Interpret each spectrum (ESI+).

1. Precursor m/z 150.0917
{105.0701 (100%) [C8H9+ loss of CH3NO] / 91.0544 (16%) [C7H7+ loss of C2H5NO] / 106.0734 (13%) / 150.0918 (11%) [precursor] / 133.0652 (5%) [C9H9O+ loss of NH3] / 128.0196 (4%)}
The ion is C9H12NO+. Likely class: Benzene and substituted derivatives. (p = 1.00). It comes off at 2.6 min.

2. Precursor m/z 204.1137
{204.1139 (100%) [precursor] / 131.0496 (15%) [C9H7O+ loss of C2H7N3] / 109.0650 (13%) [C7H9O+ loss of C4H5N3] / 169.0863 (11%) / 137.1078 (8%) [C8H13N2+ loss of C3HNO] / 186.0915 (6%) / 123.0809 (4%) [C8H11O+ loss of C3H3N3] / 187.0876 (3%) [C11H11N2O+ loss of NH3] / 121.0844 (2%) / 127.0759 (2%) / 158.0969 (2%) / 141.0916 (2%) / 189.0896 (2%) [C10H11N3O+•] / 177.1026 (2%) [C10H13N2O+ loss of HCN] / 82.0289 (1%) [C4H4NO+ loss of C7H10N2] / 160.0755 (1%) [C10H10NO+ loss of CH4N2] / 159.0918 (1%) [C10H11N2+ loss of CH3NO] / 188.0713 (1%) / 120.0811 (1%) [C8H10N+ loss of C3H4N2O] / 176.1201 (1%) / 132.0815 (1%) [C9H10N+ loss of C2H4N2O] / 113.0597 (1%) / 144.0800 (1%) / 163.0870 (1%) [C9H11N2O+ loss of C2H3N] / 89.9145 (1%) / 105.0703 (1%) [C8H9+ loss of C3H5N3O] / 162.1033 (1%) [C9H12N3+ loss of C2H2O] / 103.0543 (1%) [C8H7+ loss of C3H7N3O]}
The ion is C11H14N3O+. (p = 0.91). It comes off at 2.6 min.

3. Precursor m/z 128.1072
{128.1073 (100%) [precursor] / 69.0703 (16%) [C5H9+ loss of C2H5NO] / 55.0548 (10%) [C4H7+ loss of C3H7NO] / 83.0858 (10%) [C6H11+ loss of CH3NO] / 72.0811 (7%) [C4H10N+ loss of C3H4O] / 100.0244 (5%) / 81.0701 (5%) [C6H9+ loss of CH5NO] / 86.0965 (3%) [C5H12N+ loss of C2H2O] / 105.0036 (3%) / 86.9927 (3%) / 111.0805 (3%) [C7H11O+ loss of NH3] / 109.0649 (3%) / 86.0601 (2%) [C4H8NO+ loss of C3H6] / 82.0653 (2%) [C5H8N+ loss of C2H6O] / 70.0653 (2%) [C4H8N+ loss of C3H6O] / 82.0139 (2%) / 86.9637 (2%) / 110.0092 (2%) / 57.0701 (2%) [C4H9+ loss of C3H5NO] / 86.9557 (2%) / 110.0603 (1%) / 55.0184 (1%) [C3H3O+ loss of C4H11N]}
The ion is C7H14NO+. (p = 0.98). It comes off at 2.6 min.

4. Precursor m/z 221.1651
{221.1651 (100%) [precursor] / 204.1387 (84%) [C13H18NO+ loss of NH3] / 205.1429 (24%) / 192.1388 (22%) [C12H18NO+ loss of CH3N] / 148.0761 (20%) [C9H10NO+ loss of C4H11N] / 120.0812 (12%) [C8H10N+ loss of C5H11NO] / 70.0655 (8%) [C4H8N+ loss of C9H13NO] / 162.0914 (7%) [C10H12NO+ loss of C3H9N] / 193.1428 (6%) / 177.1019 (5%) [C10H13N2O+ loss of C3H8] / 136.0759 (4%) [C8H10NO+ loss of C5H11N] / 86.0603 (4%) [C4H8NO+ loss of C9H13N] / 176.1071 (4%) [C11H14NO+ loss of C2H7N] / 205.0991 (4%)}
Ion C13H21N2O+, likely [M+H]+ of C13H20N2O; structure open. (p = 0.87). It comes off at 2.7 min.

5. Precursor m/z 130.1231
{130.1231 (100%) [precursor] / 60.0449 (39%) [C2H6NO+ loss of C5H10] / 71.0859 (9%) [C5H11+ loss of C2H5NO] / 88.1120 (2%) [C5H14N+ loss of C2H2O] / 88.0759 (2%) [C4H10NO+ loss of C3H6]}
Ion C7H16NO+, likely [M+H]+ of C7H15NO; structure open. (p = 0.97). It comes off at 2.7 min.
Chance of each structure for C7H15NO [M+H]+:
- N-pentylacetamide, CCCCCNC(C)=O 7%
- N-(3-Methylbutyl)acetamide, CC(=O)NCCC(C)C 4%
- something else 89%

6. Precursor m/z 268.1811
{109.0763 (100%) [C6H9N2+ loss of C11H13N] / 241.1702 (67%) [C16H21N2+ loss of HCN] / 172.1123 (42%) [C12H14N+ loss of C5H8N2] / 70.0655 (25%) [C4H8N+ loss of C13H14N2] / 242.1735 (23%) / 173.1179 (13%) / 110.0796 (10%)}
The ion is C17H22N3+. (p = 0.99). It comes off at 2.7 min.

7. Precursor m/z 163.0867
{120.0811 (100%) [C8H10N+ loss of HNCO] / 137.1076 (80%) / 123.0557 (64%) [C6H7N2O+ loss of C3H4] / 134.0606 (59%) [C8H8NO+ loss of CH3N] / 96.0809 (52%) [C6H10N+ loss of C3HNO] / 123.0807 (47%) [C8H11O+ loss of CN2] / 91.0543 (44%) [C7H7+ loss of C2H4N2O] / 109.0760 (41%) [C6H9N2+ loss of C3H2O] / 72.0810 (37%) / 84.0809 (36%) / 137.0708 (35%) [C7H9N2O+ loss of C2H2] / 124.0760 (33%) [C7H10NO+ loss of C2HN] / 138.0920 (32%) / 105.0698 (32%) [C8H9+ loss of CH2N2O] / 106.0650 (30%) [C7H8N+ loss of C2H3NO] / 95.0603 (28%) [C5H7N2+ loss of C4H4O] / 94.0653 (27%) [C6H8N+ loss of C3H3NO] / 147.0809 (26%) / 108.0810 (26%) [C7H10N+ loss of C2HNO] / 148.0759 (25%) / 68.0499 (22%) [C4H6N+ loss of C5H5NO] / 122.0961 (21%) / 124.1124 (21%) / 137.0972 (19%) / 70.0654 (18%) [C4H8N+ loss of C5H3NO] / 136.1125 (18%) / 147.0916 (17%) / 82.0652 (17%) [C5H8N+ loss of C4H3NO]}
The ion is C9H11N2O+. (p = 0.92). It comes off at 2.7 min.

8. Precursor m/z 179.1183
{123.0807 (100%) [C8H11O+ loss of C2H4N2] / 164.0707 (45%) / 121.1015 (32%) [C9H13+ loss of CH2N2O] / 86.0967 (24%) [C5H12N+ loss of C5H3NO] / 125.0714 (19%) [C6H9N2O+ loss of C4H6] / 137.1075 (19%) [C8H13N2+ loss of C2H2O] / 69.0339 (18%) [C4H5O+ loss of C6H10N2] / 82.0654 (18%) [C5H8N+ loss of C5H7NO] / 164.1074 (17%) / 154.1227 (17%) / 139.1233 (17%) / 136.0760 (16%) [C8H10NO+ loss of C2H5N] / 83.0494 (16%) [C5H7O+ loss of C5H8N2] / 108.0809 (15%) [C7H10N+ loss of C3H5NO] / 80.0497 (14%) [C5H6N+ loss of C5H9NO] / 162.0918 (13%) [C10H12NO+ loss of NH3] / 125.1076 (13%) [C7H13N2+ loss of C3H2O] / 70.0655 (12%) [C4H8N+ loss of C6H7NO] / 148.0763 (11%) [C9H10NO+ loss of CH5N] / 138.0916 (11%) [C8H12NO+ loss of C2H3N] / 122.0965 (11%) [C8H12N+ loss of C2H3NO] / 122.0601 (10%) [C7H8NO+ loss of C3H7N] / 108.0444 (10%) [C6H6NO+ loss of C4H9N] / 124.1125 (10%) [C8H14N+ loss of C2HNO] / 93.0699 (10%) [C7H9+ loss of C3H6N2O] / 152.1077 (9%) [C9H14NO+ loss of HCN] / 135.0805 (9%) [C9H11O+ loss of CH4N2] / 136.1125 (9%) [C9H14N+ loss of HNCO]}
The ion is C10H15N2O+. (p = 0.93). It comes off at 2.7 min.

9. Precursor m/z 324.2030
{70.0655 (100%) / 113.0600 (58%) [C6H9O2+] / 97.0651 (55%) [C6H9O+] / 131.0706 (39%) [C6H11O3+ loss of C8H19NO4] / 95.0857 (32%) [C7H11+] / 101.0600 (31%) [C5H9O2+] / 179.0817 (24%) / 99.0442 (23%) [C5H7O2+] / 59.0496 (21%) [C3H7O+] / 72.0812 (20%) / 86.0965 (16%) / 123.0807 (15%) [C8H11O+] / 129.1026 (15%) / 151.0865 (14%) / 71.0497 (12%) [C4H7O+] / 57.0340 (11%) [C3H5O+] / 55.0547 (11%) [C4H7+] / 111.0803 (11%) [C7H11O+] / 67.0546 (10%) [C5H7+] / 137.0973 (10%) [C9H13O+ loss of C5H17NO6] / 139.0873 (9%) / 81.0704 (7%) [C6H9+] / 69.0702 (7%) [C5H9+] / 71.0688 (7%) / 84.0813 (7%) / 153.1024 (6%) / 73.0651 (6%) [C4H9O+] / 169.0977 (5%)}
The ion is C14H30NO7+. (p = 0.98). It comes off at 2.8 min.

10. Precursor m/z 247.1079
{202.0868 (100%) [C12H12NO2+ loss of CH3NO] / 230.0813 (27%) [C13H12NO3+ loss of NH3] / 169.0862 (23%) [C9H13O3+ loss of C4H2N2] / 109.0651 (23%) [C7H9O+ loss of C6H6N2O2] / 147.1171 (9%) [C11H15+ loss of C2N2O3] / 101.0601 (8%) [C5H9O2+ loss of C8H6N2O] / 184.0765 (7%) [C12H10NO+ loss of CH5NO2] / 123.0807 (7%) [C8H11O+ loss of C5H4N2O2] / 151.1127 (6%) [C10H15O+ loss of C3N2O2] / 203.0901 (6%) / 229.1343 (5%) / 174.0918 (5%) [C11H12NO+ loss of C2H3NO2] / 211.1328 (5%) / 247.1059 (5%) [precursor] / 193.1230 (5%) / 131.0497 (4%) [C9H7O+ loss of C4H8N2O2] / 70.0655 (4%) [C4H8N+ loss of C9H7NO3]}
The ion is C13H15N2O3+. (p = 1.00). It comes off at 2.8 min.

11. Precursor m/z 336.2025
{115.0756 (100%) [C6H11O2+] / 97.0650 (95%) [C6H9O+] / 123.0807 (80%) [C8H11O+] / 101.0599 (65%) [C5H9O2+] / 99.0442 (41%) [C5H7O2+] / 125.0602 (33%) [C7H9O2+] / 109.0651 (25%) [C7H9O+] / 70.0656 (24%) / 169.0860 (19%) [C9H13O3+ loss of C6H17NO4] / 111.0444 (18%) [C6H7O2+] / 95.0858 (18%) [C7H11+] / 120.0810 (15%) / 59.0497 (14%) [C3H7O+] / 145.0496 (12%) [C6H9O4+ loss of C9H21NO3] / 85.0284 (12%) [C4H5O2+] / 203.0933 (8%) / 83.0494 (8%) [C5H7O+] / 165.0902 (8%) / 86.0964 (8%) / 143.0701 (7%) [C7H11O3+ loss of C8H19NO4] / 127.0759 (7%) [C7H11O2+] / 69.0702 (7%) [C5H9+] / 55.0547 (6%) [C4H7+] / 113.0602 (6%) [C6H9O2+] / 73.0651 (6%) [C4H9O+] / 137.0965 (6%) [C9H13O+ loss of C6H17NO6] / 157.0862 (5%) [C8H13O3+ loss of C7H17NO4] / 155.1065 (5%) [C9H15O2+ loss of C6H15NO5]}
The ion is C15H30NO7+. (p = 0.98). It comes off at 2.9 min.

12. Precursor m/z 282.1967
{255.1859 (100%) [C17H23N2+ loss of HCN] / 172.1124 (58%) [C12H14N+ loss of C6H10N2] / 109.0763 (50%) [C6H9N2+ loss of C12H15N] / 123.0920 (44%) [C7H11N2+ loss of C11H13N] / 256.1892 (40%) / 84.0810 (20%) [C5H10N+ loss of C13H14N2] / 212.1438 (17%) [C15H18N+ loss of C3H6N2] / 173.1166 (17%) / 186.1281 (17%) [C13H16N+ loss of C5H8N2] / 70.0655 (16%) [C4H8N+] / 282.1971 (9%) [precursor] / 213.1474 (8%) / 110.0796 (6%) / 124.0956 (5%) / 187.1321 (4%)}
The ion is C18H24N3+. (p = 0.96). It comes off at 2.9 min.

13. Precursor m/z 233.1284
{105.0702 (100%) [C8H9+ loss of C5H8N2O2] / 122.0968 (62%) [C8H12N+ loss of C5H5NO2] / 131.0497 (42%) [C9H7O+ loss of C4H10N2O] / 233.1291 (28%) [precursor] / 120.0812 (21%) [C8H10N+ loss of C5H7NO2] / 84.0446 (19%) [C4H6NO+ loss of C9H11NO] / 216.1390 (14%) / 112.0394 (13%) [C5H6NO2+ loss of C8H11N] / 188.1072 (12%) [C12H14NO+ loss of CH3NO] / 216.1024 (11%) [C13H14NO2+ loss of NH3] / 97.0650 (11%) [C6H9O+ loss of C7H8N2O] / 215.1182 (10%) [C13H15N2O+ loss of H2O] / 85.0761 (9%) [C4H9N2+ loss of C9H8O2] / 70.0655 (9%) [C4H8N+ loss of C9H9NO2] / 215.1552 (9%) / 55.0183 (9%) [C3H3O+ loss of C10H14N2O] / 205.1343 (8%) [C12H17N2O+ loss of CO] / 201.1385 (8%) / 191.1182 (7%) [C11H15N2O+ loss of C2H2O] / 119.0494 (7%) [C8H7O+ loss of C5H10N2O] / 86.0963 (6%) [C5H12N+ loss of C8H5NO2] / 215.0834 (6%) / 101.0592 (5%) [C5H9O2+ loss of C8H8N2] / 134.0977 (5%) [C9H12N+ loss of C4H5NO2] / 166.0863 (5%) [C9H12NO2+ loss of C4H5N] / 109.0764 (5%) [C6H9N2+ loss of C7H8O2] / 189.1038 (5%) / 99.0442 (5%) [C5H7O2+ loss of C8H10N2]}
Ion C13H17N2O2+, likely [M+H]+ of C13H16N2O2; structure open. (p = 0.87). It comes off at 2.9 min.

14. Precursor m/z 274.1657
{193.1228 (100%) [C12H17O2+ loss of CH7NO3] / 113.0598 (86%) [C6H9O2+ loss of C7H15NO3] / 221.1177 (72%) [C13H17O3+ loss of 2 H2O + NH3] / 239.1282 (67%) [C13H19O4+ loss of H2O + NH3] / 111.0807 (60%) [C7H11O+ loss of C6H13NO4] / 211.1330 (49%) [C12H19O3+ loss of CH5NO2] / 101.0598 (37%) [C5H9O2+ loss of C8H15NO3] / 111.0441 (34%) [C6H7O2+ loss of C7H17NO3] / 175.1123 (21%) [C12H15O+ loss of CH9NO4] / 151.1120 (17%) [C10H15O+ loss of C3H9NO4] / 203.1075 (16%) [C13H15O2+ loss of H9NO3] / 120.0810 (14%) / 109.0651 (14%) [C7H9O+ loss of C6H15NO4] / 257.1648 (14%) / 169.1228 (13%) [C10H17O2+ loss of C3H7NO3] / 196.0835 (11%) / 222.1206 (11%) / 257.1393 (10%) [C13H21O5+ loss of NH3] / 256.1435 (10%) / 183.1385 (10%) [C11H19O2+ loss of C2H5NO3] / 97.0653 (9%) [C6H9O+ loss of C7H15NO4] / 183.1019 (9%) [C10H15O3+ loss of C3H9NO2] / 169.0860 (8%) [C9H13O3+ loss of C4H11NO2] / 177.1039 (8%) / 179.1071 (7%) [C11H15O2+ loss of C2H9NO3] / 151.0867 (7%) / 98.0602 (6%) / 242.1332 (6%)}
Ion C13H24NO5+, likely [M+NH4]+ of C13H20O5; structure open. (p = 0.97). It comes off at 2.9 min.
Chance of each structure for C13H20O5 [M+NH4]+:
- CC1CC(C)(C2OC(=O)C(C)C(O)C2C)OC1=O 37%
- CC(=O)C1(C)CC2(O)CC(C)(C(C)=O)OC2(C)O1 8%
- something else 55%

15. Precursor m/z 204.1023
{186.0918 (100%) [C12H12NO+ loss of H2O] / 109.0650 (12%) [C7H9O+ loss of C5H5NO] / 204.1014 (10%) [precursor] / 134.0968 (9%) [C9H12N+ loss of C3H2O2] / 169.0864 (8%) / 158.0965 (6%) [C11H12N+ loss of CH2O2] / 187.0973 (5%)}
Ion C12H14NO2+, likely [M+H]+ of C12H13NO2; structure open. (p = 0.76). It comes off at 2.9 min.
Chance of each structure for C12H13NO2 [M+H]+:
- 3-[(phenylamino)methylidene]pentane-2,4-dione, CC(=O)C(=CNc1ccccc1)C(C)=O 25%
- something else 75%

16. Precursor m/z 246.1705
{109.0651 (100%) [C7H9O+ loss of C5H15NO3] / 169.0862 (95%) [C9H13O3+ loss of C3H11NO] / 193.1229 (38%) [C12H17O2+ loss of 2 H2O + NH3] / 135.0808 (21%) [C9H11O+ loss of C3H13NO3] / 123.0808 (20%) [C8H11O+ loss of C4H13NO3] / 123.1172 (15%) [C9H15+ loss of C3H9NO4] / 115.0869 (14%) / 107.0858 (13%) [C8H11+ loss of C4H13NO4] / 175.1123 (13%) [C12H15O+ loss of H9NO3] / 165.1277 (12%) [C11H17O+ loss of CH7NO3] / 147.1175 (12%) [C11H15+ loss of CH9NO4] / 211.1336 (11%) [C12H19O3+ loss of H2O + NH3] / 70.0655 (11%) / 183.1388 (10%) [C11H19O2+ loss of CH5NO2] / 81.0701 (10%) [C6H9+ loss of C6H15NO4] / 101.0600 (9%) [C5H9O2+ loss of C7H15NO2] / 151.1120 (9%) [C10H15O+ loss of C2H9NO3] / 111.0444 (9%) [C6H7O2+ loss of C6H17NO2] / 127.0757 (7%) [C7H11O2+ loss of C5H13NO2] / 214.1345 (7%) / 110.0685 (7%) / 229.1351 (6%) / 187.0968 (6%) [C9H15O4+ loss of C3H9N] / 201.1030 (6%) / 170.0894 (6%) / 141.0917 (6%) [C8H13O2+ loss of C4H11NO2] / 143.1074 (5%) [C8H15O2+ loss of C4H9NO2] / 105.0699 (4%) [C8H9+ loss of C4H15NO4]}
The ion is C12H24NO4+. (p = 1.00). It comes off at 3.0 min.

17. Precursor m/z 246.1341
{109.0651 (100%) [C7H9O+ loss of C4H11NO4] / 169.0861 (93%) [C9H13O3+ loss of C2H7NO2] / 193.1228 (46%) / 135.0805 (23%) [C9H11O+ loss of C2H9NO4] / 123.0806 (21%) [C8H11O+ loss of C3H9NO4] / 123.1172 (20%) [C9H15+ loss of C2H5NO5] / 165.1277 (15%) / 107.0857 (15%) [C8H11+ loss of C3H9NO5] / 211.1335 (14%) / 175.1118 (14%) / 70.0656 (10%) / 183.1385 (10%) / 147.1173 (8%) / 81.0701 (8%) [C6H9+ loss of C5H11NO5] / 151.1120 (7%) [C10H15O+ loss of CH5NO4] / 170.0900 (6%) / 127.0759 (6%) [C7H11O2+ loss of C4H9NO3] / 131.0495 (6%) [C9H7O+ loss of C2H13NO4] / 111.0440 (6%) [C6H7O2+ loss of C5H13NO3] / 101.0599 (6%) [C5H9O2+ loss of C6H11NO3] / 141.0915 (6%) [C8H13O2+ loss of C3H7NO3] / 187.0975 (5%) [C9H15O4+ loss of C2H5NO] / 229.1059 (4%) / 186.0914 (4%) / 228.1014 (4%) / 143.1067 (4%) [C8H15O2+ loss of C3H5NO3] / 124.0873 (4%) / 95.0856 (4%) [C7H11+ loss of C4H9NO5]}
Ion C11H20NO5+, likely [M+NH4]+ of C11H16O5; structure open. (p = 0.97). It comes off at 3.0 min.

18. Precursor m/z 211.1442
{98.0602 (100%) [C5H8NO+ loss of C6H11NO] / 70.0655 (29%) [C4H8N+ loss of C7H11NO2] / 149.0600 (27%) / 126.0552 (24%) [C6H8NO2+ loss of C5H11N] / 105.0336 (15%) [C7H5O+ loss of C4H14N2O] / 166.1230 (10%) [C10H16NO+ loss of CH3NO] / 211.1441 (7%) [precursor] / 183.1492 (5%) [C10H19N2O+ loss of CO]}
The ion is C11H19N2O2+. (p = 0.99). It comes off at 3.1 min.

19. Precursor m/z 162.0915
{131.0495 (100%) [C9H7O+ loss of CH5N] / 162.0915 (76%) [precursor] / 96.0445 (15%) [C5H6NO+ loss of C5H6] / 132.0528 (15%) / 105.0337 (14%) [C7H5O+ loss of C3H7N] / 58.0294 (6%) [C2H4NO+ loss of C8H8] / 103.0544 (6%) [C8H7+ loss of C2H5NO] / 105.0701 (6%) [C8H9+ loss of C2H3NO] / 94.0290 (4%) [C5H4NO+ loss of C5H8] / 70.0655 (4%) [C4H8N+ loss of C6H4O]}
The ion is C10H12NO+. (p = 1.00). It comes off at 3.1 min.

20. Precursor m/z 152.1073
{152.1073 (100%) [precursor] / 96.0446 (13%) [C5H6NO+ loss of C4H8] / 110.0602 (13%) [C6H8NO+ loss of C3H6] / 124.1124 (6%) [C8H14N+ loss of CO] / 110.0968 (5%) [C7H12N+ loss of C2H2O] / 134.0968 (5%) [C9H12N+ loss of H2O] / 124.0762 (5%) [C7H10NO+ loss of C2H4] / 128.0196 (4%) / 107.0856 (3%) [C8H11+ loss of CH3NO] / 93.0700 (3%) [C7H9+ loss of C2H5NO] / 82.0137 (3%) / 109.1013 (2%) [C8H13+ loss of HNCO] / 84.0445 (2%) [C4H6NO+ loss of C5H8] / 98.0601 (2%) [C5H8NO+ loss of C4H6] / 97.0528 (2%) / 67.0547 (2%) [C5H7+ loss of C4H7NO] / 59.0734 (2%) / 110.0091 (2%) / 135.0810 (2%) [C9H11O+ loss of NH3] / 69.0702 (2%) [C5H9+ loss of C4H5NO] / 111.0806 (2%) [C7H11O+ loss of C2H3N] / 123.0805 (1%) [C8H11O+ loss of CH3N] / 95.0856 (1%) [C7H11+ loss of C2H3NO] / 123.0683 (1%) [C7H9NO+•] / 100.0240 (1%) / 130.0172 (1%) / 78.0019 (1%) / 111.0101 (1%)}
The ion is C9H14NO+. (p = 0.99). It comes off at 3.1 min.

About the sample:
Source: Homo sapiens
Acquired on: Q Exactive
Preparation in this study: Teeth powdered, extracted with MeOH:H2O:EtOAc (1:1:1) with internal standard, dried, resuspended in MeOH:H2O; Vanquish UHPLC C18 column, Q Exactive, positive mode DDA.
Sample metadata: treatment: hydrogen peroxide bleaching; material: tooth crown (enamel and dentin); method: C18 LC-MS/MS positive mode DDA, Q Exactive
Dataset: phase 3 300 human teeth samples
MassIVE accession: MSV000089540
